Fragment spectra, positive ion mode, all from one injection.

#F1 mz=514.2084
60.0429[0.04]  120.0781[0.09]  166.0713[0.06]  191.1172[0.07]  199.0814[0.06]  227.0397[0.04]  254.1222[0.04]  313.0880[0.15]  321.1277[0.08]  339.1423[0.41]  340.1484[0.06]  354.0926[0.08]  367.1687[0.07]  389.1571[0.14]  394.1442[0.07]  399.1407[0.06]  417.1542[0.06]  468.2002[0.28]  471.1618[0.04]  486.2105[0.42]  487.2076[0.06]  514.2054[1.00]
Ion C26H29N5NaO5+, likely [M+Na]+ of C26H29N5O5; structure open. Likely class: Carboxylic acids and derivatives. Another ion of the same compound would help confirm this. RT 5.0 min.
Annotated peaks: 514.2054: precursor; 486.2105: C25H29N5NaO4+ loss of CO; 471.1618: C24H24N4NaO5+ loss of C2H5N; 468.2002: C25H27N5NaO3+ loss of CH2O2; 417.1542: C23H21N4O4+ loss of C3H8NNaO; 394.1442: C18H21N5NaO4+; 354.0926: C18H13N5NaO2+; 313.0880: C13H14N4NaO4+; 254.1222: C10H16N5O3+; 199.0814: C7H11N4O3+; 191.1172: C11H15N2O+; 166.0713: C6H8N5O+; 120.0781: C6H11NNa+

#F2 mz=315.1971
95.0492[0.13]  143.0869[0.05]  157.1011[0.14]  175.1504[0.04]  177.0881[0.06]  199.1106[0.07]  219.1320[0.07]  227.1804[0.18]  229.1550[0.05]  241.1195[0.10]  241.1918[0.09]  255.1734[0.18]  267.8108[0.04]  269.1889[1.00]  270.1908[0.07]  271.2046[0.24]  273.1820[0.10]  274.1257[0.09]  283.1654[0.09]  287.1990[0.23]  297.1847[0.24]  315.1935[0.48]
The ion is C20H27O3+. RT 5.0 min.
Annotated peaks: 315.1935: precursor; 287.1990: C19H27O2+ loss of CO; 283.1654: C19H23O2+ loss of CH4O; 273.1820: C18H25O2+ loss of C2H2O; 271.2046: C19H27O+ loss of CO2; 269.1889: C19H25O+ loss of CH2O2; 255.1734: C18H23O+ loss of C2H4O2; 241.1918: C18H25+ loss of C2H2O3; 241.1195: C16H17O2+ loss of C4H10O; 199.1106: C14H15O+; 95.0492: C6H7O+

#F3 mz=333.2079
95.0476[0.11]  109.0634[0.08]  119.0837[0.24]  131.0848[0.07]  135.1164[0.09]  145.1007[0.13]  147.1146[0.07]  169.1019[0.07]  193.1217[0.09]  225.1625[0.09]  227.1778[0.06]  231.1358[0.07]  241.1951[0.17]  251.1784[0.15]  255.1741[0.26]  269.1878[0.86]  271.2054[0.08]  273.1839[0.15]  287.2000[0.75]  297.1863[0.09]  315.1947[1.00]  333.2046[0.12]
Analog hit: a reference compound | C=CC1(C)CC(O)C2(CCC3C(C)(C(=O)O)CCCC3(C)C2=O)C1 | [M+H]+ | delta -2.0157 | -H2. Formula C20H28O4, [M+H]+. The scaffold is a hypothesis. RT 5.0 min.
Annotated peaks: 333.2046: precursor; 315.1947: C20H27O3+ loss of H2O; 287.2000: C19H27O2+ loss of CH2O2; 269.1878: C19H25O+ loss of CH2O2 + H2O; 251.1784: C19H23+ loss of CH6O4; 227.1778: C17H23+; 225.1625: C17H21+; 193.1217: C12H17O2+; 145.1007: C11H13+; 135.1164: C10H15+; 131.0848: C10H11+; 119.0837: C9H11+

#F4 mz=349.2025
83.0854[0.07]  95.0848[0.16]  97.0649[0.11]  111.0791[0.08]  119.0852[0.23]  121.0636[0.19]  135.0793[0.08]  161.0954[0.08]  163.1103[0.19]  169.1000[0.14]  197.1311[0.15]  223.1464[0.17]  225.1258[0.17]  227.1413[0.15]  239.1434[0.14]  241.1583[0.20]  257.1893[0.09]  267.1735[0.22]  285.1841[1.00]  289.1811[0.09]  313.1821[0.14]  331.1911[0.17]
Ion C20H29O5+, likely [M+H]+ of C20H28O5; structure open. RT 5.2 min.
Annotated peaks: 285.1841: C19H25O2+ loss of CH2O2 + H2O; 267.1735: C19H23O+ loss of CH6O4; 257.1893: C18H25O+ loss of C2H4O4; 241.1583: C17H21O+; 227.1413: C16H19O+; 223.1464: C17H19+; 197.1311: C15H17+; 169.1000: C13H13+; 163.1103: C11H15O+; 161.0954: C11H13O+; 135.0793: C9H11O+; 121.0636: C8H9O+; 119.0852: C9H11+; 111.0791: C7H11O+; 97.0649: C6H9O+; 95.0848: C7H11+; 83.0854: C6H11+

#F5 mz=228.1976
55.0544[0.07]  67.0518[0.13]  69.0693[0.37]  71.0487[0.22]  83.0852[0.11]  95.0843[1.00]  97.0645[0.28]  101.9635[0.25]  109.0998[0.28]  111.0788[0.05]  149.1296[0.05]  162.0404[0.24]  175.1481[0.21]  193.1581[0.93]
The ion is C13H26NO2+. RT 5.4 min.
Annotated peaks: 193.1581: C13H21O+ loss of H2O + NH3; 111.0788: C7H11O+; 109.0998: C8H13+; 97.0645: C6H9O+; 95.0843: C7H11+; 83.0852: C6H11+; 71.0487: C4H7O+; 69.0693: C5H9+; 55.0544: C4H7+

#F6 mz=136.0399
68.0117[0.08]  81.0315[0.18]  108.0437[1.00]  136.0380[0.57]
Ion C7H6NO2+, likely [M+H]+ of C7H5NO2; structure open. RT 5.5 min.
Annotated peaks: 136.0380: precursor; 108.0437: C6H6NO+ loss of CO; 68.0117: C3H2NO+ loss of C4H4O

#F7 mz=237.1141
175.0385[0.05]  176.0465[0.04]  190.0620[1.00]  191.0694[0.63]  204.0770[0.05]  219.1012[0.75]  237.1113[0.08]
Ion C13H17O4+, likely [M+H]+ of C13H16O4; structure open. RT 5.5 min.
Annotated peaks: 237.1113: precursor; 219.1012: C13H15O3+ loss of H2O; 191.0694: C11H11O3+ loss of C2H6O; 190.0620: C11H10O3+•; 175.0385: C10H7O3+ loss of C3H10O

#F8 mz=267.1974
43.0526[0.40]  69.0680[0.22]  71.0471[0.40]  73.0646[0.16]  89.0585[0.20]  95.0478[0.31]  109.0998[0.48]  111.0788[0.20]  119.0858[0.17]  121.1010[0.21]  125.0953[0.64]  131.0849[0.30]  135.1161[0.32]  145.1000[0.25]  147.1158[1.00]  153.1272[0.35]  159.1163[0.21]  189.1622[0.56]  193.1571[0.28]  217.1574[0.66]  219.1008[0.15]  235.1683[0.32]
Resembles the [M+H]+ spectrum of methyl (2E,6E,10R)-10,11-dihydroxy-3,7,11-trimethyldodeca-2,6-dienoate (COC(=O)C=C(C)CCC=C(C)CCC(O)C(C)(C)O, m/z 285.2060); the precursor differs by -H2O. Ion formula C16H27O3+. The formula is firmer than the structure. RT 5.6 min.
Annotated peaks: 235.1683: C15H23O2+ loss of CH4O; 217.1574: C15H21O+ loss of CH6O2; 193.1571: C13H21O+ loss of C3H6O2; 189.1622: C14H21+ loss of C2H6O3; 153.1272: C10H17O+; 147.1158: C11H15+; 145.1000: C11H13+; 135.1161: C10H15+; 131.0849: C10H11+; 125.0953: C8H13O+; 121.1010: C9H13+; 111.0788: C7H11O+; 109.0998: C8H13+; 95.0478: C6H7O+

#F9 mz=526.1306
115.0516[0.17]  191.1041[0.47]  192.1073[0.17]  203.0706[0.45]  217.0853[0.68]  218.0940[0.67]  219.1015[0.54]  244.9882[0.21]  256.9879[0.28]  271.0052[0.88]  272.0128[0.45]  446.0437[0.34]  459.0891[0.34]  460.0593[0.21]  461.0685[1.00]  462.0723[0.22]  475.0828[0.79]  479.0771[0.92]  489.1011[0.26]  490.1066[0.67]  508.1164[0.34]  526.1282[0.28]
Ion C20H19F3N7O7+; neutral C20H18F3N7O7, RDBE 14; structure open. RT 5.6 min.
Annotated peaks: 526.1282: precursor; 508.1164: C20H17F3N7O6+ loss of H2O; 490.1066: C20H15F3N7O5+ loss of 2 H2O; 475.0828: C19H12F3N7O5+•; 460.0593: C18H9F3N7O5+ loss of C2H10O2; 446.0437: C17H7F3N7O5+ loss of C3H12O2

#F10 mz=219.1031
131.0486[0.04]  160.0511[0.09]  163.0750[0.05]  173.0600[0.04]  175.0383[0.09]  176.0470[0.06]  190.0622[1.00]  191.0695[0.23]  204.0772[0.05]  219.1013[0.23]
The ion is C13H15O3+. RT 5.6 min.
Annotated peaks: 219.1013: precursor; 191.0695: C11H11O3+ loss of C2H4; 190.0622: C11H10O3+•; 175.0383: C10H7O3+ loss of C3H8; 163.0750: C10H11O2+ loss of C3H4O; 131.0486: C9H7O+ loss of C4H8O2

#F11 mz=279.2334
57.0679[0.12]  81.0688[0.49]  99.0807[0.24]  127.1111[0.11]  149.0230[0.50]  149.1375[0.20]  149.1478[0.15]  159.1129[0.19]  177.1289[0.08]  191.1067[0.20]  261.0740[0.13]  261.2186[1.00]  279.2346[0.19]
The ion is C18H31O2+. RT 5.8 min.
Annotated peaks: 261.2186: C18H29O+ loss of H2O; 127.1111: C8H15O+; 99.0807: C6H11O+; 81.0688: C6H9+

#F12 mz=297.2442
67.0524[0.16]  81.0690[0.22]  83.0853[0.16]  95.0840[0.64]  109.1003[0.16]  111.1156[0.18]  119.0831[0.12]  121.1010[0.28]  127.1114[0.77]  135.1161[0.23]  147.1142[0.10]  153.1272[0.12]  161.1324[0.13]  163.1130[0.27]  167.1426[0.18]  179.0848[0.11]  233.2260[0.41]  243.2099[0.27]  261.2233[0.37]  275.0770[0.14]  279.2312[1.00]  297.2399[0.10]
The ion is C18H33O3+. RT 5.8 min.
Annotated peaks: 297.2399: precursor; 279.2312: C18H31O2+ loss of H2O; 243.2099: C18H27+ loss of 3 H2O; 233.2260: C17H29+ loss of CH2O2 + H2O; 167.1426: C11H19O+; 153.1272: C10H17O+; 135.1161: C10H15+; 127.1114: C8H15O+; 121.1010: C9H13+; 111.1156: C8H15+; 109.1003: C8H13+; 95.0840: C7H11+; 83.0853: C6H11+; 81.0690: C6H9+

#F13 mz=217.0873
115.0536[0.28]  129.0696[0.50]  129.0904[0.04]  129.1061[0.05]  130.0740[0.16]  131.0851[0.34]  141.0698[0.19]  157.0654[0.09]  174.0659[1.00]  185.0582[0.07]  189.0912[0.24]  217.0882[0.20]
The ion is C13H13O3+. RT 5.9 min.
Annotated peaks: 185.0582: C12H9O2+ loss of CH4O; 174.0659: C11H10O2+•; 141.0698: C11H9+ loss of C2H4O3; 131.0851: C10H11+ loss of C3H2O3; 129.0696: C10H9+ loss of C3H4O3; 115.0536: C9H7+

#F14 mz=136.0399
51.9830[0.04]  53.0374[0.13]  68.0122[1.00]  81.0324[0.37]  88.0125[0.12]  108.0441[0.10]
The ion is C7H6NO2+. RT 6.0 min.
Annotated peaks: 108.0441: C6H6NO+ loss of CO; 81.0324: C5H5O+ loss of C2HNO; 68.0122: C3H2NO+ loss of C4H4O; 53.0374: C4H5+ loss of C3HNO2

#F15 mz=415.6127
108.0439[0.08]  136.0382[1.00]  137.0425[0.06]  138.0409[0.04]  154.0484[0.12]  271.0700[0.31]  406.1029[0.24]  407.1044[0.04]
Unassigned. RT 6.4 min.

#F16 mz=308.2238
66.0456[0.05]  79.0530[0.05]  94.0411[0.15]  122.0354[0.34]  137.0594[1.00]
[M+H]+ of Dihydrocapsaicin (C18H29NO3); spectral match. COc1cc(CNC(=O)CCCCCCC(C)C)ccc1O Ambiguous: n-vanillyldecanamide (CCCCCCCCCC(=O)NCc1ccc(O)c(OC)c1) fits too. RT 6.7 min.
Annotated peaks: 137.0594: C8H9O2+; 122.0354: C7H6O2+•; 94.0411: C6H6O+•; 79.0530: C6H7+

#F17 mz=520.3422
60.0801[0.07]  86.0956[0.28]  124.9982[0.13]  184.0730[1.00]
Lipid: LPC 18:2 (C26H50NO7P, [M+H]+). RT 6.8 min.
Annotated peaks: 184.0730: C5H15NO4P+; 124.9982: C2H6O4P+; 86.0956: C5H12N+; 60.0801: C3H10N+

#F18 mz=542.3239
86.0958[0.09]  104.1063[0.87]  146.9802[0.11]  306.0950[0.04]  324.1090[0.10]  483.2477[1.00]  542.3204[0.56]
Ion C26H50NNaO7P+, likely [M+Na]+ of C26H50NO7P; structure open. Likely class: Glycerophospholipids. RT 6.9 min.
Annotated peaks: 542.3204: precursor; 483.2477: C23H41NaO7P+ loss of C3H9N; 146.9802: C2H5NaO4P+; 104.1063: C5H14NO+; 86.0958: C5H12N+

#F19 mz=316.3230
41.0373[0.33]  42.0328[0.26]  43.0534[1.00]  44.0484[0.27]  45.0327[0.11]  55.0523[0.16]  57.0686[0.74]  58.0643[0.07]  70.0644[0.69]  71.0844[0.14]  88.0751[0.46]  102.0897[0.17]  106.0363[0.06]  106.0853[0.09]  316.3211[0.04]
Ion C19H42NO2+, likely [M+H]+ of C19H41NO2; structure open. Likely class: Organonitrogen compounds. RT 7.0 min.
Annotated peaks: 316.3211: precursor; 106.0853: C4H12NO2+; 102.0897: C5H12NO+; 88.0751: C4H10NO+; 71.0844: C5H11+; 70.0644: C4H8N+; 58.0643: C3H8N+; 57.0686: C4H9+; 45.0327: C2H5O+; 44.0484: C2H6N+; 43.0534: C3H7+; 42.0328: C2H4N+; 41.0373: C3H5+
Chance of each structure for C19H41NO2 [M+H]+: 2-[2-hydroxyethyl(pentadecyl)amino]ethanol, CCCCCCCCCCCCCCCN(CCO)CCO 44%; 2-[2-hydroxyethyl(13-methyltetradecyl)amino]ethanol, CC(C)CCCCCCCCCCCCN(CCO)CCO 4%; other 52%

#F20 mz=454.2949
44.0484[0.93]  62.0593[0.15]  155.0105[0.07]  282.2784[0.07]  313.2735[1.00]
Fragments are those of a lysophosphatidylethanolamine. Mass fits LPE 16:0, C21H44NO7P, as [M+H]+. RT 7.0 min.
Annotated peaks: 282.2784: C18H36NO+; 62.0593: C2H8NO+; 44.0484: C2H6N+

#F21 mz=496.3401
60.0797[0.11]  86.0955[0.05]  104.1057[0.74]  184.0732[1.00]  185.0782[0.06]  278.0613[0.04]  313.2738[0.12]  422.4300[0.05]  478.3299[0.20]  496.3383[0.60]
[M+H]+ of LPC 16:0, C24H50NO7P (rule-based lipid annotation). RT 7.1 min.
Annotated peaks: 496.3383: precursor; 313.2738: C22H35N+•; 184.0732: C12H10NO+; 104.1057: C5H14NO+; 86.0955: C5H12N+; 60.0797: C3H10N+

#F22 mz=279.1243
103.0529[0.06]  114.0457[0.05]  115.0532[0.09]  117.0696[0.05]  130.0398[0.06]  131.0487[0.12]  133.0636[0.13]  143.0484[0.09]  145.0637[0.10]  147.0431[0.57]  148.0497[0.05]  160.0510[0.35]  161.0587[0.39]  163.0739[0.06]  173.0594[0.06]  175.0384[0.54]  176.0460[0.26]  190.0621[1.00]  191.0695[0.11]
Ion C15H19O5+, likely [M+H]+ of C15H18O5; structure open. RT 7.1 min.
Annotated peaks: 191.0695: C11H11O3+ loss of C4H8O2; 190.0621: C11H10O3+•; 176.0460: C10H8O3+•; 175.0384: C10H7O3+; 173.0594: C11H9O2+; 163.0739: C10H11O2+; 161.0587: C10H9O2+; 160.0510: C10H8O2+•; 147.0431: C9H7O2+; 145.0637: C10H9O+; 143.0484: C10H7O+; 133.0636: C9H9O+; 131.0487: C9H7O+; 117.0696: C9H9+; 115.0532: C9H7+; 103.0529: C8H7+

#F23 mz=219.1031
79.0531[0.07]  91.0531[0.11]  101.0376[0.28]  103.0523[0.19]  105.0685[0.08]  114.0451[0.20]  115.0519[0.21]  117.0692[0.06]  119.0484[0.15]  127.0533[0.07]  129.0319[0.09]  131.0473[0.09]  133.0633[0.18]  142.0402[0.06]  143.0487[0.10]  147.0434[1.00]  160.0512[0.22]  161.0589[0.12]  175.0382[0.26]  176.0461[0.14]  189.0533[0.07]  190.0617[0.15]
Ion C13H15O3+, likely [M+H]+ of C13H14O3; structure open. RT 7.1 min.
Annotated peaks: 190.0617: C11H10O3+•; 189.0533: C11H9O3+ loss of C2H6; 176.0461: C10H8O3+•; 175.0382: C10H7O3+ loss of C3H8; 161.0589: C10H9O2+ loss of C3H6O; 160.0512: C10H8O2+•; 147.0434: C9H7O2+ loss of C4H8O; 143.0487: C10H7O+ loss of C3H8O2; 133.0633: C9H9O+ loss of C4H6O2; 131.0473: C9H7O+ loss of C4H8O2; 129.0319: C9H5O+ loss of C4H10O2; 127.0533: C10H7+ loss of C3H8O3; 119.0484: C8H7O+; 117.0692: C9H9+; 114.0451: C9H6+•; 105.0685: C8H9+; 101.0376: C8H5+; 91.0531: C7H7+; 79.0531: C6H7+

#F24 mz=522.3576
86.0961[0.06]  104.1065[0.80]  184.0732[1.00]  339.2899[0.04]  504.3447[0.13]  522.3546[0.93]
lysophosphatidylcholine; LPC 18:1; C26H52NO7P; [M+H]+. RT 7.3 min.
Annotated peaks: 522.3546: precursor; 184.0732: C5H15NO4P+; 104.1065: C5H14NO+; 86.0961: C5H12N+

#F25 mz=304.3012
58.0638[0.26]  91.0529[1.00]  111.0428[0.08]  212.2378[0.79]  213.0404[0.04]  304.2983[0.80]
Benzododecinium, CCCCCCCCCCCC[N+](C)(C)Cc1ccccc1 or a close isomer (C21H38N, [M]+). Likely class: Benzene and substituted derivatives. RT 7.4 min.
Annotated peaks: 304.2983: precursor; 91.0529: C7H7+; 58.0638: C3H8N+
Chance of each structure for C21H38N [M]+: Benzododecinium, CCCCCCCCCCCC[N+](C)(C)Cc1ccccc1 96%; other 4%

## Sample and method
Organism: Aspergillus parvulus
MS platform: 6545 Q-TOF LC/MS
Sample: strain: IBT 22039; setting: agar plate screening; medium: potato dextrose agar
Title: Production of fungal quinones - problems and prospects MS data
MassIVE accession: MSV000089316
